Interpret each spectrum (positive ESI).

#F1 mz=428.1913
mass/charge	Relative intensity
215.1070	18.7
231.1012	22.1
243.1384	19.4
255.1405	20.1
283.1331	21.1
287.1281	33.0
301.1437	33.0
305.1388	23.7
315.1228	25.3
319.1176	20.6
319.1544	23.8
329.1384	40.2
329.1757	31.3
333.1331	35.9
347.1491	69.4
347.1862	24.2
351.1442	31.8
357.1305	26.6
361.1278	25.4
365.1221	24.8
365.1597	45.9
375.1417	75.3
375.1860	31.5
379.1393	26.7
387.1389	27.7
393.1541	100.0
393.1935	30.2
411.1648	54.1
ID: C20H30NO9+; most likely C20H26O9 as [M+NH4]+. No structure assigned. Estimated probability 0.98. Eluted at 5.7 min.
Assigned peaks: 411.1648 = C20H27O9+ (loss of NH3) | 393.1541 = C20H25O8+ (loss of H2O + NH3) | 379.1393 = C19H23O8+ (loss of CH7NO) | 365.1597 = C19H25O7+ (loss of CH5NO2) | 365.1221 = C18H21O8+ (loss of C2H9NO) | 361.1278 = C19H21O7+ (loss of CH9NO2) | 351.1442 = C18H23O7+ (loss of C2H7NO2) | 347.1491 = C19H23O6+ (loss of CH7NO3) | 333.1331 = C18H21O6+ (loss of C2H9NO3) | 329.1384 = C19H21O5+ (loss of CH9NO4) | 319.1544 = C18H23O5+ | 319.1176 = C17H19O6+ | 315.1228 = C18H19O5+ | 305.1388 = C17H21O5+ | 301.1437 = C18H21O4+ | 287.1281 = C17H19O4+ | 283.1331 = C18H19O3+ | 243.1384 = C16H19O2+ | 231.1012 = C14H15O3+ | 215.1070 = C14H15O2+

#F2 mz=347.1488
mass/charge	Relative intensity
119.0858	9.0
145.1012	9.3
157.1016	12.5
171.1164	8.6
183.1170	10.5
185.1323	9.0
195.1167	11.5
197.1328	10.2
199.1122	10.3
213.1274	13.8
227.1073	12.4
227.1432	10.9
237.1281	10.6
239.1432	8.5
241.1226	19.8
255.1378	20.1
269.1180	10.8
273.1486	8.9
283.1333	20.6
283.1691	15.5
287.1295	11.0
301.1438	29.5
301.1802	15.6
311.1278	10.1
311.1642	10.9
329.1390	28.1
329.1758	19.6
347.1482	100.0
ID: Composition C19H23O6+; not identified further. Estimated probability 1.00. Eluted at 5.8 min.
Assigned peaks: 347.1482 = C19H23O6+ precursor | 329.1390 = C19H21O5+ (loss of H2O) | 311.1278 = C19H19O4+ (loss of 2 H2O) | 301.1438 = C18H21O4+ (loss of CH2O2) | 283.1333 = C18H19O3+ (loss of CH2O2 + H2O) | 273.1486 = C17H21O3+ (loss of C2H2O3) | 269.1180 = C17H17O3+ (loss of C2H6O3) | 255.1378 = C17H19O2+ (loss of C2H4O4) | 241.1226 = C16H17O2+ | 239.1432 = C17H19O+ | 237.1281 = C17H17O+ | 227.1432 = C16H19O+ | 227.1073 = C15H15O2+ | 213.1274 = C15H17O+ | 199.1122 = C14H15O+ | 197.1328 = C15H17+ | 195.1167 = C15H15+ | 185.1323 = C14H17+ | 183.1170 = C14H15+ | 171.1164 = C13H15+ | 157.1016 = C12H13+ | 145.1012 = C11H13+ | 119.0858 = C9H11+

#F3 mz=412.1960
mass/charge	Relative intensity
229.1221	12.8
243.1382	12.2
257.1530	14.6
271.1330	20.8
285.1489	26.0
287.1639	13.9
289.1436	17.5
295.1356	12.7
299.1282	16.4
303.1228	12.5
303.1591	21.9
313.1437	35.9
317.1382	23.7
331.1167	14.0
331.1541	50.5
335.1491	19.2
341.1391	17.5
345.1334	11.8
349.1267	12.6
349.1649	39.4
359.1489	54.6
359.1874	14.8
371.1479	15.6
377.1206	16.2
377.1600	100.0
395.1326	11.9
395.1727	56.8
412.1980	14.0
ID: C20H30NO8+; most likely C20H26O8 as [M+NH4]+. No structure assigned. Estimated probability 0.98. Eluted at 5.8 min.
Assigned peaks: 412.1980 = C20H30NO8+ precursor | 377.1600 = C20H25O7+ (loss of H2O + NH3) | 359.1489 = C20H23O6+ (loss of 2 H2O + NH3) | 349.1649 = C19H25O6+ (loss of CH5NO2) | 345.1334 = C19H21O6+ (loss of CH9NO2) | 341.1391 = C20H21O5+ (loss of H9NO3) | 335.1491 = C18H23O6+ (loss of C2H7NO2) | 331.1541 = C19H23O5+ (loss of CH7NO3) | 331.1167 = C18H19O6+ (loss of C2H11NO2) | 317.1382 = C18H21O5+ (loss of C2H9NO3) | 313.1437 = C19H21O4+ (loss of CH9NO4) | 303.1591 = C18H23O4+ | 303.1228 = C17H19O5+ | 299.1282 = C18H19O4+ | 289.1436 = C17H21O4+ | 287.1639 = C18H23O3+ | 285.1489 = C18H21O3+ | 271.1330 = C17H19O3+ | 257.1530 = C17H21O2+ | 243.1382 = C16H19O2+ | 229.1221 = C15H17O2+

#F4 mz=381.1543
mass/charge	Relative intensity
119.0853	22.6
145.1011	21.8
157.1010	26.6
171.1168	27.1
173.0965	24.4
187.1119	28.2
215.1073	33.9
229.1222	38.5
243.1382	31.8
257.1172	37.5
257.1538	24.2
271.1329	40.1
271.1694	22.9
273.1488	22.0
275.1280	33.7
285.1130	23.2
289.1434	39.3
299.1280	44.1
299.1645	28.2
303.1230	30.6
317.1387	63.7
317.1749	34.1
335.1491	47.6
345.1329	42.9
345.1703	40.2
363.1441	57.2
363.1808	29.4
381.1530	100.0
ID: Composition C19H25O8+; not identified further. Estimated probability 1.00. Eluted at 5.8 min.
Assigned peaks: 381.1530 = C19H25O8+ precursor | 363.1441 = C19H23O7+ (loss of H2O) | 345.1329 = C19H21O6+ (loss of 2 H2O) | 335.1491 = C18H23O6+ (loss of CH2O2) | 317.1387 = C18H21O5+ (loss of CH2O2 + H2O) | 303.1230 = C17H19O5+ (loss of C2H6O3) | 299.1280 = C18H19O4+ (loss of CH6O4) | 289.1434 = C17H21O4+ (loss of C2H4O4) | 285.1130 = C17H17O4+ (loss of C2H8O4) | 275.1280 = C16H19O4+ | 273.1488 = C17H21O3+ | 271.1329 = C17H19O3+ | 257.1538 = C17H21O2+ | 257.1172 = C16H17O3+ | 243.1382 = C16H19O2+ | 229.1222 = C15H17O2+ | 215.1073 = C14H15O2+ | 187.1119 = C13H15O+ | 173.0965 = C12H13O+ | 171.1168 = C13H15+ | 157.1010 = C12H13+ | 145.1011 = C11H13+ | 119.0853 = C9H11+

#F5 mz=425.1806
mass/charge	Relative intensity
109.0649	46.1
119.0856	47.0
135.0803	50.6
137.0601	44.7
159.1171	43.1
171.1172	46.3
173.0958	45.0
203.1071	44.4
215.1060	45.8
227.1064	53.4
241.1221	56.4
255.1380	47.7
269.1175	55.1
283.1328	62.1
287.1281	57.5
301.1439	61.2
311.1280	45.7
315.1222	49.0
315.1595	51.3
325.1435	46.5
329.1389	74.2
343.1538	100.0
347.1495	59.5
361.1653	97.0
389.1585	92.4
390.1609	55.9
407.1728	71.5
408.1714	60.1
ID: C21H29O9+; most likely C21H28O9 as [M+H]+. No structure assigned. Estimated probability 0.93. Eluted at 5.8 min.
Assigned peaks: 389.1585 = C21H25O7+ (loss of 2 H2O) | 361.1653 = C20H25O6+ (loss of CH2O2 + H2O) | 347.1495 = C19H23O6+ (loss of C2H6O3) | 343.1538 = C20H23O5+ (loss of CH6O4) | 329.1389 = C19H21O5+ (loss of C2H8O4) | 325.1435 = C20H21O4+ | 315.1595 = C19H23O4+ | 315.1222 = C18H19O5+ | 311.1280 = C19H19O4+ | 301.1439 = C18H21O4+ | 287.1281 = C17H19O4+ | 283.1328 = C18H19O3+ | 255.1380 = C17H19O2+ | 241.1221 = C16H17O2+ | 227.1064 = C15H15O2+ | 215.1060 = C14H15O2+ | 203.1071 = C13H15O2+ | 173.0958 = C12H13O+ | 171.1172 = C13H15+ | 159.1171 = C12H15+ | 137.0601 = C8H9O2+ | 135.0803 = C9H11O+ | 119.0856 = C9H11+ | 109.0649 = C7H9O+

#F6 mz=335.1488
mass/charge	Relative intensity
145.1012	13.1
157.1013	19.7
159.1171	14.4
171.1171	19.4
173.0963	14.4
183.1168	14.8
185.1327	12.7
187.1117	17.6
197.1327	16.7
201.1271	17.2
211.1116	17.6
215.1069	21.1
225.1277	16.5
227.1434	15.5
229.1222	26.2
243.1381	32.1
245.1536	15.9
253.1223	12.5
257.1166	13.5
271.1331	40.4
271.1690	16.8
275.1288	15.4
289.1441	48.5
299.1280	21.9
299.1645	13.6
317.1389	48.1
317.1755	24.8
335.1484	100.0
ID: Composition C18H23O6+; not identified further. Estimated probability 1.00. Eluted at 5.8 min.
Assigned peaks: 335.1484 = C18H23O6+ precursor | 317.1389 = C18H21O5+ (loss of H2O) | 299.1280 = C18H19O4+ (loss of 2 H2O) | 289.1441 = C17H21O4+ (loss of CH2O2) | 275.1288 = C16H19O4+ (loss of C2H4O2) | 271.1331 = C17H19O3+ (loss of CH2O2 + H2O) | 257.1166 = C16H17O3+ (loss of C2H6O3) | 253.1223 = C17H17O2+ (loss of CH6O4) | 245.1536 = C16H21O2+ (loss of C2H2O4) | 243.1381 = C16H19O2+ (loss of C2H4O4) | 229.1222 = C15H17O2+ | 227.1434 = C16H19O+ | 225.1277 = C16H17O+ | 215.1069 = C14H15O2+ | 211.1116 = C15H15O+ | 201.1271 = C14H17O+ | 197.1327 = C15H17+ | 187.1117 = C13H15O+ | 185.1327 = C14H17+ | 183.1168 = C14H15+ | 173.0963 = C12H13O+ | 171.1171 = C13H15+ | 159.1171 = C12H15+ | 157.1013 = C12H13+ | 145.1012 = C11H13+

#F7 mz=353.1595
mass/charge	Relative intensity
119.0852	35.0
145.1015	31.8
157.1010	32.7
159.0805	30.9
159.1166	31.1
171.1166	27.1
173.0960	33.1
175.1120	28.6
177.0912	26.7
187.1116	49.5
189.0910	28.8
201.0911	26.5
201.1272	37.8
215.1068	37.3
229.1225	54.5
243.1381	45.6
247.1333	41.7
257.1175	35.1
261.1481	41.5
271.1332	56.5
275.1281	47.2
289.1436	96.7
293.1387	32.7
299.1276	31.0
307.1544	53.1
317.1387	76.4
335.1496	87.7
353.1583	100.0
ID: C18H25O7+; most likely C18H24O7 as [M+H]+. No structure assigned. Estimated probability 0.92. Eluted at 5.8 min.
Assigned peaks: 353.1583 = C18H25O7+ precursor | 335.1496 = C18H23O6+ (loss of H2O) | 317.1387 = C18H21O5+ (loss of 2 H2O) | 307.1544 = C17H23O5+ (loss of CH2O2) | 299.1276 = C18H19O4+ (loss of 3 H2O) | 293.1387 = C16H21O5+ (loss of C2H4O2) | 289.1436 = C17H21O4+ (loss of CH2O2 + H2O) | 275.1281 = C16H19O4+ (loss of C2H6O3) | 271.1332 = C17H19O3+ (loss of CH6O4) | 261.1481 = C16H21O3+ (loss of C2H4O4) | 257.1175 = C16H17O3+ (loss of C2H8O4) | 247.1333 = C15H19O3+ | 243.1381 = C16H19O2+ | 229.1225 = C15H17O2+ | 215.1068 = C14H15O2+ | 201.1272 = C14H17O+ | 201.0911 = C13H13O2+ | 189.0910 = C12H13O2+ | 187.1116 = C13H15O+ | 177.0912 = C11H13O2+ | 175.1120 = C12H15O+ | 173.0960 = C12H13O+ | 171.1166 = C13H15+ | 159.1166 = C12H15+ | 159.0805 = C11H11O+ | 157.1010 = C12H13+ | 145.1015 = C11H13+ | 119.0852 = C9H11+

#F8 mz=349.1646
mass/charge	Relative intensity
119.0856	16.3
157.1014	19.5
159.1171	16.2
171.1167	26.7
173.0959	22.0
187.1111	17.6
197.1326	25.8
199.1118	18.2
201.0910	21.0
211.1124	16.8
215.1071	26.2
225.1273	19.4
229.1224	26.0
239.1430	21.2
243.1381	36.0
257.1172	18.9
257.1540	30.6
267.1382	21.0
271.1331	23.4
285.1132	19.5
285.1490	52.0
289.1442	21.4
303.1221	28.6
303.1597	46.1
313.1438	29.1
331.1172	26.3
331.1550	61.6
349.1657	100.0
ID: Composition C19H25O6+; not identified further. Estimated probability 1.00. Eluted at 5.8 min.
Assigned peaks: 349.1657 = C19H25O6+ precursor | 331.1550 = C19H23O5+ (loss of H2O) | 313.1438 = C19H21O4+ (loss of 2 H2O) | 303.1597 = C18H23O4+ (loss of CH2O2) | 303.1221 = C17H19O5+ (loss of C2H6O) | 289.1442 = C17H21O4+ (loss of C2H4O2) | 285.1490 = C18H21O3+ (loss of CH2O2 + H2O) | 285.1132 = C17H17O4+ (loss of C2H8O2) | 271.1331 = C17H19O3+ (loss of C2H6O3) | 267.1382 = C18H19O2+ (loss of CH6O4) | 257.1540 = C17H21O2+ (loss of C2H4O4) | 257.1172 = C16H17O3+ (loss of C3H8O3) | 243.1381 = C16H19O2+ | 239.1430 = C17H19O+ | 229.1224 = C15H17O2+ | 225.1273 = C16H17O+ | 215.1071 = C14H15O2+ | 211.1124 = C15H15O+ | 201.0910 = C13H13O2+ | 199.1118 = C14H15O+ | 197.1326 = C15H17+ | 187.1111 = C13H15O+ | 173.0959 = C12H13O+ | 171.1167 = C13H15+ | 159.1171 = C12H15+ | 157.1014 = C12H13+ | 119.0856 = C9H11+

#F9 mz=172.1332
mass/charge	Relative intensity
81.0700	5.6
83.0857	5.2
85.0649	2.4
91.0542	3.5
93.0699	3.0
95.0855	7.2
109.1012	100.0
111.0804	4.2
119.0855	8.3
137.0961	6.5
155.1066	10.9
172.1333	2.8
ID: C9H18NO2+; most likely C9H14O2 as [M+NH4]+. No structure assigned. Estimated probability 0.83. Eluted at 5.8 min.
Assigned peaks: 172.1333 = C9H18NO2+ precursor | 155.1066 = C9H15O2+ (loss of NH3) | 137.0961 = C9H13O+ (loss of H2O + NH3) | 119.0855 = C9H11+ (loss of 2 H2O + NH3) | 111.0804 = C7H11O+ (loss of C2H7NO) | 109.1012 = C8H13+ (loss of CH5NO2) | 95.0855 = C7H11+ (loss of C2H7NO2) | 83.0857 = C6H11+ (loss of C3H7NO2) | 81.0700 = C6H9+ (loss of C3H9NO2)

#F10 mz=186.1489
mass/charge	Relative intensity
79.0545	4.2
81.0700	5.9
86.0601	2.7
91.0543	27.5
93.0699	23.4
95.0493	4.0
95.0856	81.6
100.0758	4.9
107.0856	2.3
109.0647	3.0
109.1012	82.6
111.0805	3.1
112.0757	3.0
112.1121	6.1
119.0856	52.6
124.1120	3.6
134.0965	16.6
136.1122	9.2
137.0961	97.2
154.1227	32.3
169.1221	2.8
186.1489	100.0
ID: Composition C10H20NO2+; not identified further. Estimated probability 1.00. Eluted at 5.8 min.
Assigned peaks: 186.1489 = C10H20NO2+ precursor | 154.1227 = C9H16NO+ (loss of CH4O) | 137.0961 = C9H13O+ (loss of CH7NO) | 136.1122 = C9H14N+ (loss of CH6O2) | 134.0965 = C9H12N+ (loss of CH8O2) | 119.0856 = C9H11+ (loss of CH9NO2) | 112.1121 = C7H14N+ (loss of C3H6O2) | 109.1012 = C8H13+ (loss of C2H7NO2) | 100.0758 = C5H10NO+ (loss of C5H10O) | 95.0856 = C7H11+ (loss of C3H9NO2) | 95.0493 = C6H7O+ (loss of C4H13NO) | 93.0699 = C7H9+ (loss of C3H11NO2) | 91.0543 = C7H7+ (loss of C3H13NO2) | 81.0700 = C6H9+ | 79.0545 = C6H7+

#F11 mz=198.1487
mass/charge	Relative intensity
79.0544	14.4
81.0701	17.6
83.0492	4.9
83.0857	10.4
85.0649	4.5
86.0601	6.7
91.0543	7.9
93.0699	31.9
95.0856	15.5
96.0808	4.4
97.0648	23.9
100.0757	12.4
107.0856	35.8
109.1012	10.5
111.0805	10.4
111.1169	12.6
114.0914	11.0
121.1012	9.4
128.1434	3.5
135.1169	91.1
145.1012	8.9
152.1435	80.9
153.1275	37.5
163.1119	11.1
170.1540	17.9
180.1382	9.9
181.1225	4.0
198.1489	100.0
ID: Composition C11H20NO2+; not identified further. Estimated probability 1.00. Eluted at 5.9 min.
Assigned peaks: 198.1489 = C11H20NO2+ precursor | 181.1225 = C11H17O2+ (loss of NH3) | 180.1382 = C11H18NO+ (loss of H2O) | 170.1540 = C10H20NO+ (loss of CO) | 163.1119 = C11H15O+ (loss of H2O + NH3) | 153.1275 = C10H17O+ (loss of CH3NO) | 152.1435 = C10H18N+ (loss of CH2O2) | 145.1012 = C11H13+ (loss of 2 H2O + NH3) | 135.1169 = C10H15+ (loss of CH5NO2) | 121.1012 = C9H13+ (loss of C2H7NO2) | 114.0914 = C6H12NO+ (loss of C5H8O) | 111.1169 = C8H15+ (loss of C3H5NO2) | 111.0805 = C7H11O+ (loss of C4H9NO) | 109.1012 = C8H13+ (loss of C3H7NO2) | 107.0856 = C8H11+ (loss of C3H9NO2) | 100.0757 = C5H10NO+ (loss of C6H10O) | 97.0648 = C6H9O+ | 96.0808 = C6H10N+ | 95.0856 = C7H11+ | 93.0699 = C7H9+ | 91.0543 = C7H7+ | 86.0601 = C4H8NO+ | 85.0649 = C5H9O+ | 83.0857 = C6H11+ | 83.0492 = C5H7O+ | 81.0701 = C6H9+ | 79.0544 = C6H7+

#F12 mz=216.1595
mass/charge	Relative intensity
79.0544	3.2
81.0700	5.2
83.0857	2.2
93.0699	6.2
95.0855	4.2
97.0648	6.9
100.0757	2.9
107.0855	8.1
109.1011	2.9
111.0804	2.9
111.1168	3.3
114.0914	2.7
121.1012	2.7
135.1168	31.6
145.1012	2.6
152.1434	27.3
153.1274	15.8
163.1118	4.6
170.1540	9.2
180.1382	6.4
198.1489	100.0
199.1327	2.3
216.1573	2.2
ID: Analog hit: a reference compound | CCCC(C)CC(CN)CC(=O)O | [M+H]+ | delta +27.9949 | +CO. Ion C11H22NO3+, neutral C11H21NO3. Treat the relationship as a lead only. Eluted at 5.9 min.
Assigned peaks: 216.1573 = C11H22NO3+ precursor | 199.1327 = C11H19O3+ (loss of NH3) | 198.1489 = C11H20NO2+ (loss of H2O) | 180.1382 = C11H18NO+ (loss of 2 H2O) | 170.1540 = C10H20NO+ (loss of CH2O2) | 163.1118 = C11H15O+ (loss of 2 H2O + NH3) | 153.1274 = C10H17O+ (loss of CH5NO2) | 152.1434 = C10H18N+ (loss of CH2O2 + H2O) | 135.1168 = C10H15+ (loss of CH7NO3) | 111.1168 = C8H15+ | 111.0804 = C7H11O+ | 109.1011 = C8H13+ | 107.0855 = C8H11+ | 100.0757 = C5H10NO+ | 97.0648 = C6H9O+ | 95.0855 = C7H11+ | 93.0699 = C7H9+ | 83.0857 = C6H11+ | 81.0700 = C6H9+ | 79.0544 = C6H7+

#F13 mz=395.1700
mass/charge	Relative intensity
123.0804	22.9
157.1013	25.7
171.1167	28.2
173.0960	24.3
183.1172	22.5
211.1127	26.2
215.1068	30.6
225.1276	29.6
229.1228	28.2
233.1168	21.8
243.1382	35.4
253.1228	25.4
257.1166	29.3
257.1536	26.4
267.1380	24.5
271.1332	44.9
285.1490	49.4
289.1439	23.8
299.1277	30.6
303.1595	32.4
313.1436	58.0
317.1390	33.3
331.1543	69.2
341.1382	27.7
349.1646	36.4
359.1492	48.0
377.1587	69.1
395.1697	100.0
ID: Composition C20H27O8+; not identified further. Likely class: Prenol lipids. Estimated probability 1.00. Eluted at 5.9 min.
Assigned peaks: 395.1697 = C20H27O8+ precursor | 377.1587 = C20H25O7+ (loss of H2O) | 359.1492 = C20H23O6+ (loss of 2 H2O) | 349.1646 = C19H25O6+ (loss of CH2O2) | 341.1382 = C20H21O5+ (loss of 3 H2O) | 331.1543 = C19H23O5+ (loss of CH2O2 + H2O) | 317.1390 = C18H21O5+ (loss of C2H6O3) | 313.1436 = C19H21O4+ (loss of CH6O4) | 303.1595 = C18H23O4+ (loss of C2H4O4) | 299.1277 = C18H19O4+ (loss of C2H8O4) | 289.1439 = C17H21O4+ | 285.1490 = C18H21O3+ | 271.1332 = C17H19O3+ | 267.1380 = C18H19O2+ | 257.1536 = C17H21O2+ | 257.1166 = C16H17O3+ | 253.1228 = C17H17O2+ | 243.1382 = C16H19O2+ | 233.1168 = C14H17O3+ | 229.1228 = C15H17O2+ | 225.1276 = C16H17O+ | 215.1068 = C14H15O2+ | 211.1127 = C15H15O+ | 183.1172 = C14H15+ | 173.0960 = C12H13O+ | 171.1167 = C13H15+ | 157.1013 = C12H13+ | 123.0804 = C8H11O+

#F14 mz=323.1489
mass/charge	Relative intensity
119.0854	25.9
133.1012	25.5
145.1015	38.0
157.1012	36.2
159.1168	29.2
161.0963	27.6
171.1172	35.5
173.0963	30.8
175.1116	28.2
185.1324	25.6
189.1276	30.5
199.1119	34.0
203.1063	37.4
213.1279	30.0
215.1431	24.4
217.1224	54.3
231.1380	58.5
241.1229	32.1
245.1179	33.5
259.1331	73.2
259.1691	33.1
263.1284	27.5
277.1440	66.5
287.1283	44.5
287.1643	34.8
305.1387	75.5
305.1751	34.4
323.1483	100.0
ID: Composition C17H23O6+; not identified further. Estimated probability 1.00. Eluted at 6.0 min.
Assigned peaks: 323.1483 = C17H23O6+ precursor | 305.1387 = C17H21O5+ (loss of H2O) | 287.1283 = C17H19O4+ (loss of 2 H2O) | 277.1440 = C16H21O4+ (loss of CH2O2) | 263.1284 = C15H19O4+ (loss of C2H4O2) | 259.1331 = C16H19O3+ (loss of CH2O2 + H2O) | 245.1179 = C15H17O3+ (loss of C2H6O3) | 241.1229 = C16H17O2+ (loss of CH6O4) | 231.1380 = C15H19O2+ (loss of C2H4O4) | 217.1224 = C14H17O2+ | 215.1431 = C15H19O+ | 213.1279 = C15H17O+ | 203.1063 = C13H15O2+ | 199.1119 = C14H15O+ | 189.1276 = C13H17O+ | 185.1324 = C14H17+ | 175.1116 = C12H15O+ | 173.0963 = C12H13O+ | 171.1172 = C13H15+ | 161.0963 = C11H13O+ | 159.1168 = C12H15+ | 157.1012 = C12H13+ | 145.1015 = C11H13+ | 133.1012 = C10H13+ | 119.0854 = C9H11+

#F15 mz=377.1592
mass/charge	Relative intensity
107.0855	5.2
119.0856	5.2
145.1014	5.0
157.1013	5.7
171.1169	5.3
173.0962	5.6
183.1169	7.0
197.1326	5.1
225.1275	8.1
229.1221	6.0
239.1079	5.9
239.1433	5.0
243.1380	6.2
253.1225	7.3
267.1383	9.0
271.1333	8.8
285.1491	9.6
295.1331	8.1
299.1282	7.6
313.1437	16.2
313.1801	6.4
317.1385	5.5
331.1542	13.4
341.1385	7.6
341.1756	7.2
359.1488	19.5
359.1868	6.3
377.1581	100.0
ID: Composition C20H25O7+; not identified further. Estimated probability 1.00. Eluted at 6.1 min.
Assigned peaks: 377.1581 = C20H25O7+ precursor | 359.1488 = C20H23O6+ (loss of H2O) | 341.1385 = C20H21O5+ (loss of 2 H2O) | 331.1542 = C19H23O5+ (loss of CH2O2) | 317.1385 = C18H21O5+ (loss of C2H4O2) | 313.1437 = C19H21O4+ (loss of CH2O2 + H2O) | 299.1282 = C18H19O4+ (loss of C2H6O3) | 295.1331 = C19H19O3+ (loss of CH6O4) | 285.1491 = C18H21O3+ (loss of C2H4O4) | 271.1333 = C17H19O3+ | 267.1383 = C18H19O2+ | 253.1225 = C17H17O2+ | 243.1380 = C16H19O2+ | 239.1433 = C17H19O+ | 229.1221 = C15H17O2+ | 225.1275 = C16H17O+ | 197.1326 = C15H17+ | 183.1169 = C14H15+ | 173.0962 = C12H13O+ | 171.1169 = C13H15+ | 157.1013 = C12H13+ | 145.1014 = C11H13+ | 119.0856 = C9H11+ | 107.0855 = C8H11+

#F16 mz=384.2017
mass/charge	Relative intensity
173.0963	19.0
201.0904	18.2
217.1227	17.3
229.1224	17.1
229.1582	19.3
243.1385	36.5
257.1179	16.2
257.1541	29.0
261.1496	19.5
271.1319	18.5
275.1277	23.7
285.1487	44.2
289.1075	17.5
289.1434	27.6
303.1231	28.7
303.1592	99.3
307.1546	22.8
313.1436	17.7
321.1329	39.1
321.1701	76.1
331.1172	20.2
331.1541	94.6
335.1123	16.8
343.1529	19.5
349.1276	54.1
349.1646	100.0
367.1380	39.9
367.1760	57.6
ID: C19H30NO7+; most likely C19H26O7 as [M+NH4]+. No structure assigned. Estimated probability 0.98. Eluted at 6.1 min.
Assigned peaks: 367.1760 = C19H27O7+ (loss of NH3) | 349.1646 = C19H25O6+ (loss of H2O + NH3) | 331.1541 = C19H23O5+ (loss of 2 H2O + NH3) | 321.1701 = C18H25O5+ (loss of CH5NO2) | 321.1329 = C17H21O6+ (loss of C2H9NO) | 313.1436 = C19H21O4+ (loss of H9NO3) | 307.1546 = C17H23O5+ (loss of C2H7NO2) | 303.1592 = C18H23O4+ (loss of CH7NO3) | 303.1231 = C17H19O5+ (loss of C2H11NO2) | 289.1434 = C17H21O4+ (loss of C2H9NO3) | 289.1075 = C16H17O5+ (loss of C3H13NO2) | 285.1487 = C18H21O3+ (loss of CH9NO4) | 275.1277 = C16H19O4+ | 261.1496 = C16H21O3+ | 257.1541 = C17H21O2+ | 257.1179 = C16H17O3+ | 243.1385 = C16H19O2+ | 229.1582 = C16H21O+ | 217.1227 = C14H17O2+ | 201.0904 = C13H13O2+ | 173.0963 = C12H13O+

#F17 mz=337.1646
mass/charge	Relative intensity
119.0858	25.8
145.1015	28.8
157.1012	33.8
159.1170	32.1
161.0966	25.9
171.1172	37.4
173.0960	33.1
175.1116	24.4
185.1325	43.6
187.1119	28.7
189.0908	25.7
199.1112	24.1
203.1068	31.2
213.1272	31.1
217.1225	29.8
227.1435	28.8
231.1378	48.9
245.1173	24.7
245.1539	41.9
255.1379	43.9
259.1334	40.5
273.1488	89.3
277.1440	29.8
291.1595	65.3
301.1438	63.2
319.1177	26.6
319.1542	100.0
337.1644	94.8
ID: Composition C18H25O6+; not identified further. Estimated probability 1.00. Eluted at 6.1 min.
Assigned peaks: 337.1644 = C18H25O6+ precursor | 319.1542 = C18H23O5+ (loss of H2O) | 301.1438 = C18H21O4+ (loss of 2 H2O) | 291.1595 = C17H23O4+ (loss of CH2O2) | 277.1440 = C16H21O4+ (loss of C2H4O2) | 273.1488 = C17H21O3+ (loss of CH2O2 + H2O) | 259.1334 = C16H19O3+ (loss of C2H6O3) | 255.1379 = C17H19O2+ (loss of CH6O4) | 245.1539 = C16H21O2+ (loss of C2H4O4) | 245.1173 = C15H17O3+ (loss of C3H8O3) | 231.1378 = C15H19O2+ | 227.1435 = C16H19O+ | 217.1225 = C14H17O2+ | 213.1272 = C15H17O+ | 203.1068 = C13H15O2+ | 199.1112 = C14H15O+ | 189.0908 = C12H13O2+ | 187.1119 = C13H15O+ | 185.1325 = C14H17+ | 175.1116 = C12H15O+ | 173.0960 = C12H13O+ | 171.1172 = C13H15+ | 161.0966 = C11H13O+ | 159.1170 = C12H15+ | 157.1012 = C12H13+ | 145.1015 = C11H13+ | 119.0858 = C9H11+

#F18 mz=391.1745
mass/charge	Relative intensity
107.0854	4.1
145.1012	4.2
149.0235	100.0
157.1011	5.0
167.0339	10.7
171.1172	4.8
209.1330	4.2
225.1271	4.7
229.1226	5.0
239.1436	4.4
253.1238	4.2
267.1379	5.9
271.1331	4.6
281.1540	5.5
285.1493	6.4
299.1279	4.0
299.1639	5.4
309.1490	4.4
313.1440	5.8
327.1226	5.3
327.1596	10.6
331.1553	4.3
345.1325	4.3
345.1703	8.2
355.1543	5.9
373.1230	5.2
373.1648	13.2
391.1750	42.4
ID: Composition C21H27O7+; not identified further. Estimated probability 1.00. Eluted at 6.1 min.
Assigned peaks: 391.1750 = C21H27O7+ precursor | 373.1648 = C21H25O6+ (loss of H2O) | 355.1543 = C21H23O5+ (loss of 2 H2O) | 345.1703 = C20H25O5+ (loss of CH2O2) | 345.1325 = C19H21O6+ (loss of C2H6O) | 331.1553 = C19H23O5+ (loss of C2H4O2) | 327.1596 = C20H23O4+ (loss of CH2O2 + H2O) | 327.1226 = C19H19O5+ (loss of C2H8O2) | 313.1440 = C19H21O4+ (loss of C2H6O3) | 309.1490 = C20H21O3+ (loss of CH6O4) | 299.1639 = C19H23O3+ (loss of C2H4O4) | 285.1493 = C18H21O3+ | 281.1540 = C19H21O2+ | 271.1331 = C17H19O3+ | 267.1379 = C18H19O2+ | 239.1436 = C17H19O+ | 229.1226 = C15H17O2+ | 225.1271 = C16H17O+ | 209.1330 = C16H17+ | 171.1172 = C13H15+ | 167.0339 = C8H7O4+ | 157.1011 = C12H13+ | 149.0235 = C8H5O3+ | 145.1012 = C11H13+ | 107.0854 = C8H11+

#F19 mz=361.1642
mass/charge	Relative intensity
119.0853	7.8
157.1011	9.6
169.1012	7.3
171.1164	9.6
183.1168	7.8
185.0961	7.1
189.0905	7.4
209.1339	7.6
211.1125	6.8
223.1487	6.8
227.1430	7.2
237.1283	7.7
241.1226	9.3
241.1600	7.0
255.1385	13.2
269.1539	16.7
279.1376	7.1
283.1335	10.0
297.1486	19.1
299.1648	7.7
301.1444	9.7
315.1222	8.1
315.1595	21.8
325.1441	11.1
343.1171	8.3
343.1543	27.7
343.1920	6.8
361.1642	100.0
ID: Composition C20H25O6+; not identified further. Estimated probability 1.00. Eluted at 6.2 min.
Assigned peaks: 361.1642 = C20H25O6+ precursor | 343.1543 = C20H23O5+ (loss of H2O) | 325.1441 = C20H21O4+ (loss of 2 H2O) | 315.1595 = C19H23O4+ (loss of CH2O2) | 315.1222 = C18H19O5+ (loss of C2H6O) | 301.1444 = C18H21O4+ (loss of C2H4O2) | 299.1648 = C19H23O3+ (loss of CH2O3) | 297.1486 = C19H21O3+ (loss of CH2O2 + H2O) | 283.1335 = C18H19O3+ (loss of C2H6O3) | 279.1376 = C19H19O2+ (loss of CH6O4) | 269.1539 = C18H21O2+ (loss of C2H4O4) | 255.1385 = C17H19O2+ | 241.1226 = C16H17O2+ | 237.1283 = C17H17O+ | 227.1430 = C16H19O+ | 223.1487 = C17H19+ | 211.1125 = C15H15O+ | 189.0905 = C12H13O2+ | 185.0961 = C13H13O+ | 183.1168 = C14H15+ | 171.1164 = C13H15+ | 169.1012 = C13H13+ | 157.1011 = C12H13+ | 119.0853 = C9H11+

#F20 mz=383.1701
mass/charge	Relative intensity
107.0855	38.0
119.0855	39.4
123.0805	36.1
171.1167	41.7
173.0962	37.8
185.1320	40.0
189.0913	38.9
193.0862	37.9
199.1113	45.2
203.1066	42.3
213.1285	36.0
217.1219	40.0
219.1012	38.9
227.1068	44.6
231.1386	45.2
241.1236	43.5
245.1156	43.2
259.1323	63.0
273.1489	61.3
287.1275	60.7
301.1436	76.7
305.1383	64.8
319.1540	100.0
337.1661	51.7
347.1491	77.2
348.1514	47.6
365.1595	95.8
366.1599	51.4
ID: C19H27O8+; most likely C19H26O8 as [M+H]+. No structure assigned. Estimated probability 0.92. Eluted at 6.2 min.
Assigned peaks: 365.1595 = C19H25O7+ (loss of H2O) | 347.1491 = C19H23O6+ (loss of 2 H2O) | 319.1540 = C18H23O5+ (loss of CH2O2 + H2O) | 305.1383 = C17H21O5+ (loss of C2H6O3) | 301.1436 = C18H21O4+ (loss of CH6O4) | 287.1275 = C17H19O4+ (loss of C2H8O4) | 273.1489 = C17H21O3+ | 259.1323 = C16H19O3+ | 231.1386 = C15H19O2+ | 219.1012 = C13H15O3+ | 217.1219 = C14H17O2+ | 213.1285 = C15H17O+ | 203.1066 = C13H15O2+ | 199.1113 = C14H15O+ | 193.0862 = C11H13O3+ | 189.0913 = C12H13O2+ | 185.1320 = C14H17+ | 173.0962 = C12H13O+ | 171.1167 = C13H15+ | 123.0805 = C8H11O+ | 119.0855 = C9H11+ | 107.0855 = C8H11+

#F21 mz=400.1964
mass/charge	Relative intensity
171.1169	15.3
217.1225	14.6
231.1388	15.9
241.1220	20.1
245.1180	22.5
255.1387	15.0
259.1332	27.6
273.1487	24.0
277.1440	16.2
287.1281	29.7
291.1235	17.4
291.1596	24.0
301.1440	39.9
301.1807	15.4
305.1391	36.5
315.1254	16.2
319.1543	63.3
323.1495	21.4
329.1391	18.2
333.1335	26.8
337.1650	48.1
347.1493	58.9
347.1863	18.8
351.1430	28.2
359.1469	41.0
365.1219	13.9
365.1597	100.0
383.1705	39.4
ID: C19H30NO8+; most likely C19H26O8 as [M+NH4]+. No structure assigned. Estimated probability 0.96. Eluted at 6.3 min.
Assigned peaks: 383.1705 = C19H27O8+ (loss of NH3) | 365.1597 = C19H25O7+ (loss of H2O + NH3) | 351.1430 = C18H23O7+ (loss of CH7NO) | 347.1493 = C19H23O6+ (loss of 2 H2O + NH3) | 337.1650 = C18H25O6+ (loss of CH5NO2) | 333.1335 = C18H21O6+ (loss of CH9NO2) | 329.1391 = C19H21O5+ (loss of H9NO3) | 323.1495 = C17H23O6+ (loss of C2H7NO2) | 319.1543 = C18H23O5+ (loss of CH7NO3) | 305.1391 = C17H21O5+ (loss of C2H9NO3) | 301.1440 = C18H21O4+ (loss of CH9NO4) | 291.1596 = C17H23O4+ | 291.1235 = C16H19O5+ | 287.1281 = C17H19O4+ | 277.1440 = C16H21O4+ | 273.1487 = C17H21O3+ | 259.1332 = C16H19O3+ | 255.1387 = C17H19O2+ | 241.1220 = C16H17O2+ | 231.1388 = C15H19O2+ | 217.1225 = C14H17O2+ | 171.1169 = C13H15+

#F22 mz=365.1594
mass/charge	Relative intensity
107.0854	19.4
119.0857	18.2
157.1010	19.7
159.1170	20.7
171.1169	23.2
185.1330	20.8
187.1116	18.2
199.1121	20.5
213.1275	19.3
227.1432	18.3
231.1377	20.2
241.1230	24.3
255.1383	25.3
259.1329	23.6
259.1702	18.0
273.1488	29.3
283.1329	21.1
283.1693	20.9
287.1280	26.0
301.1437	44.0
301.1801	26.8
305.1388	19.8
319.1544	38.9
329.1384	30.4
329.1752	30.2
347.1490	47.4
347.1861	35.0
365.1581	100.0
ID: Composition C19H25O7+; not identified further. Estimated probability 1.00. Eluted at 6.3 min.
Assigned peaks: 365.1581 = C19H25O7+ precursor | 347.1490 = C19H23O6+ (loss of H2O) | 329.1384 = C19H21O5+ (loss of 2 H2O) | 319.1544 = C18H23O5+ (loss of CH2O2) | 305.1388 = C17H21O5+ (loss of C2H4O2) | 301.1437 = C18H21O4+ (loss of CH2O2 + H2O) | 287.1280 = C17H19O4+ (loss of C2H6O3) | 283.1329 = C18H19O3+ (loss of CH6O4) | 273.1488 = C17H21O3+ (loss of C2H4O4) | 259.1702 = C17H23O2+ | 259.1329 = C16H19O3+ | 255.1383 = C17H19O2+ | 241.1230 = C16H17O2+ | 231.1377 = C15H19O2+ | 227.1432 = C16H19O+ | 213.1275 = C15H17O+ | 199.1121 = C14H15O+ | 187.1116 = C13H15O+ | 185.1330 = C14H17+ | 171.1169 = C13H15+ | 159.1170 = C12H15+ | 157.1010 = C12H13+ | 119.0857 = C9H11+ | 107.0854 = C8H11+

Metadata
Source given for the study: environmental samples
Mass spectrometer: Q Exactive
This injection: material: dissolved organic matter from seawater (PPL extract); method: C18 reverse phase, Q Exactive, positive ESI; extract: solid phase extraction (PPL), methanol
Study: Lab ETNP 2017 and 2018
Tags: DOM, marine metabolomes
